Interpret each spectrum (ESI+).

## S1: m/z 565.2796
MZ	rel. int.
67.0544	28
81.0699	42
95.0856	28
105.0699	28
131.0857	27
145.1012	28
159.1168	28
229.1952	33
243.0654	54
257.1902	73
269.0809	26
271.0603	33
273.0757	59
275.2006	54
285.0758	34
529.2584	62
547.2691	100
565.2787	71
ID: Tentative composition C33H41O8+. Estimated probability 0.81. Retention time: 7.2 min.
Peaks: 565.2787: C33H41O8+ (precursor); 547.2691: C33H39O7+ (loss of H2O); 529.2584: C33H37O6+ (loss of 2 H2O); 285.0758: C16H13O5+; 275.2006: C18H27O2+; 273.0757: C15H13O5+; 271.0603: C15H11O5+; 269.0809: C16H13O4+; 257.1902: C18H25O+; 243.0654: C14H11O4+; 229.1952: C17H25+; 159.1168: C12H15+; 145.1012: C11H13+; 131.0857: C10H11+; 105.0699: C8H9+; 95.0856: C7H11+; 81.0699: C6H9+; 67.0544: C5H7+

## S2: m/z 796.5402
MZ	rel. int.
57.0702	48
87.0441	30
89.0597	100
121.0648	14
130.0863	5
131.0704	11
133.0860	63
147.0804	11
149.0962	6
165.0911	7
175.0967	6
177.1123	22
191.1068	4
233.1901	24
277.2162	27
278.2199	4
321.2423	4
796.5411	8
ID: Ion C40H78NO14+, likely [M+NH4]+ of C40H74O14; structure open. Estimated probability 0.98. Retention time: 6.6 min.
Peaks: 796.5411: C40H78NO14+ (precursor); 321.2423: C20H33O3+; 277.2162: C18H29O2+; 233.1901: C16H25O+; 177.1123: C8H17O4+; 175.0967: C8H15O4+; 165.0911: C10H13O2+; 149.0962: C10H13O+; 147.0804: C10H11O+; 133.0860: C6H13O3+; 131.0704: C6H11O3+; 121.0648: C8H9O+; 89.0597: C4H9O2+; 87.0441: C4H7O2+; 57.0702: C4H9+
Chance of each structure for C40H74O14 [M+NH4]+: Triton X-100.13, CC(C)(C)CC(C)(C)c1ccc(OCCOCCOCCOCCOCCOCCOCCOCCOCCOCCOCCOCCOCCO)cc1 48%; CCCCCCCCc1ccc(OCCOCCOCCOCCOCCOCCOCCOCCOCCOCCOCCOCCOCCO)cc1 15%; not listed 37%

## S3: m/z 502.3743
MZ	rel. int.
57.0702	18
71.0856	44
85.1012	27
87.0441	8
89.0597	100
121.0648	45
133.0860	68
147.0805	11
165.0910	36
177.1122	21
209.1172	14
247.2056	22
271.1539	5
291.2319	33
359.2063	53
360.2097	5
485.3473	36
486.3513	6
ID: Composition C27H52NO7+; not identified further. Likely class: Benzene and substituted derivatives. Estimated probability 1.00. Retention time: 7.1 min.
Peaks: 485.3473: C27H49O7+ (loss of NH3); 359.2063: C18H31O7+; 271.1539: C14H23O5+; 247.2056: C17H27O+; 209.1172: C12H17O3+; 165.0910: C10H13O2+; 147.0805: C10H11O+; 121.0648: C8H9O+; 87.0441: C4H7O2+; 85.1012: C6H13+; 71.0856: C5H11+; 57.0702: C4H9+

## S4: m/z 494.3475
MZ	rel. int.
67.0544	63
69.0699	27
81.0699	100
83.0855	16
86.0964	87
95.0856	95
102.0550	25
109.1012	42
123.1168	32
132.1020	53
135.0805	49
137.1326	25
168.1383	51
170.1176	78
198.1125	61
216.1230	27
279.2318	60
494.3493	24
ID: Tentative composition C28H48NO6+. This ion alone may not settle the call. Estimated probability 0.69. Retention time: 7.2 min.
Peaks: 494.3493: C28H48NO6+ (precursor); 279.2318: C18H31O2+; 216.1230: C10H18NO4+; 198.1125: C10H16NO3+; 170.1176: C9H16NO2+; 168.1383: C10H18NO+; 137.1326: C10H17+; 135.0805: C9H11O+; 123.1168: C9H15+; 109.1012: C8H13+; 95.0856: C7H11+; 83.0855: C6H11+; 81.0699: C6H9+; 69.0699: C5H9+; 67.0544: C5H7+

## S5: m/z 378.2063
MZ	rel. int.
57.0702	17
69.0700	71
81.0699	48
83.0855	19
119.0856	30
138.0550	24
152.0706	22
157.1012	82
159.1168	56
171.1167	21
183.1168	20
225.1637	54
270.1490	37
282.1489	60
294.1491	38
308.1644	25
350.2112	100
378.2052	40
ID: Best formula C24H27NO3 as [M+H]+; not identified further. Retention time: 7.4 min.
Peaks: 378.2052: C24H28NO3+ (precursor); 350.2112: C23H28NO2+ (loss of CO); 308.1644: C20H22NO2+ (loss of C4H6O); 294.1491: C19H20NO2+ (loss of C5H8O); 282.1489: C18H20NO2+ (loss of C6H8O); 270.1490: C17H20NO2+; 225.1637: C17H21+; 183.1168: C14H15+; 171.1167: C13H15+; 159.1168: C12H15+; 157.1012: C12H13+; 152.0706: C8H10NO2+; 138.0550: C7H8NO2+; 119.0856: C9H11+; 83.0855: C6H11+; 81.0699: C6H9+; 69.0700: C5H9+; 57.0702: C4H9+

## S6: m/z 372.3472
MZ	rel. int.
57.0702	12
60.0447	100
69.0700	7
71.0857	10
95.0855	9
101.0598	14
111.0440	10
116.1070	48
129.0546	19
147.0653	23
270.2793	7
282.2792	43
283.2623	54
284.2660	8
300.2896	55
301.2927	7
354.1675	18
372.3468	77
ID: Ion C22H46NO3+, likely [M+H]+ of C22H45NO3; structure open. Estimated probability 0.79. Retention time: 7.0 min.
Peaks: 372.3468: C22H46NO3+ (precursor); 300.2896: C18H38NO2+ (loss of C4H8O); 283.2623: C18H35O2+ (loss of C4H11NO); 282.2792: C18H36NO+ (loss of C4H10O2); 270.2793: C17H36NO+; 129.0546: C6H9O3+; 116.1070: C6H14NO+; 111.0440: C6H7O2+; 101.0598: C5H9O2+; 95.0855: C7H11+; 71.0857: C5H11+; 69.0700: C5H9+; 60.0447: C2H6NO+; 57.0702: C4H9+

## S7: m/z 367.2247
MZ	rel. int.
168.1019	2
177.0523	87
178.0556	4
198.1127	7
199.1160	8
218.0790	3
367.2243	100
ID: Composition C22H32NaO3+; not identified further. This ion alone may not settle the call. Estimated probability 0.95. Retention time: 7.3 min.
Peaks: 367.2243: C22H32NaO3+ (precursor); 177.0523: C8H10NaO3+

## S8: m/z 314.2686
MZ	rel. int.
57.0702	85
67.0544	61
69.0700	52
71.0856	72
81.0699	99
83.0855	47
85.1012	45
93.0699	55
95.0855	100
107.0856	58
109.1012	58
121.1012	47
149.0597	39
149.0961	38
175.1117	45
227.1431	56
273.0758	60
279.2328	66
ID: Ion C18H36NO3+, likely [M+NH4]+ of C18H32O3; structure open. Estimated probability 0.90. Retention time: 6.5 min.
Peaks: 279.2328: C18H31O2+ (loss of H2O + NH3); 149.0961: C10H13O+; 121.1012: C9H13+; 109.1012: C8H13+; 107.0856: C8H11+; 95.0855: C7H11+; 93.0699: C7H9+; 85.1012: C6H13+; 83.0855: C6H11+; 81.0699: C6H9+; 71.0856: C5H11+; 69.0700: C5H9+; 67.0544: C5H7+; 57.0702: C4H9+

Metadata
Source: Alternaria
MS platform: Q Exactive
Study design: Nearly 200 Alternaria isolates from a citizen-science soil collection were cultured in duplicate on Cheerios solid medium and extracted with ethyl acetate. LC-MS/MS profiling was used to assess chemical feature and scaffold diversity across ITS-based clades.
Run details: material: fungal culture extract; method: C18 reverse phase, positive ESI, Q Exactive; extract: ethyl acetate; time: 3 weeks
Title: Chemical and Genetic Fungal Diversity
Keywords: LCMS, ALTERNARIA
Repository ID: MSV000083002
